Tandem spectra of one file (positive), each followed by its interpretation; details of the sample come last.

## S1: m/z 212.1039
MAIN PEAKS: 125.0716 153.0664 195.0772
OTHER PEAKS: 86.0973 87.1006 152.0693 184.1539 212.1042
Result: Likely formula C9H13N3O3 ([M+H]+, ion C9H14N3O3+). Likely class: Carboxylic acids and derivatives. Confidence 0.93. tR 0.6 min.
Chance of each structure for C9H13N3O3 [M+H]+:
0.21 NC(=O)CC1NC(=O)C2CCCN2C1=O (in silico)
0.79 something else

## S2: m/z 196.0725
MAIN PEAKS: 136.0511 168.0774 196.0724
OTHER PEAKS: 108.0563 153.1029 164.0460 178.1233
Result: Likely formula C8H9N3O3 ([M+H]+, ion C8H10N3O3+). Confidence 0.71. tR 0.6 min.

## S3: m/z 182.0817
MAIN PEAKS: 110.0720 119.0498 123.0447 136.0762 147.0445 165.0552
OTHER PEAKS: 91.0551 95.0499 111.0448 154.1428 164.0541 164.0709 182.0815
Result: Level 2: Tyrosine | C9H11NO3 | [M+H]+ | NC(Cc1ccc(O)cc1)C(=O)O. Belongs to Organic acids and derivatives > Carboxylic acids and derivatives. tR 0.6 min.

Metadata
Listed for the study as a whole: Epicoccum, Bacillus
Acquired on: Q Exactive
Preparation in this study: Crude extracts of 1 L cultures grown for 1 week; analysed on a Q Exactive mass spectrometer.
Time: 1 week
Material: crude extract of culture
Study: Florida Citrus Strains crude extracts - 02212020
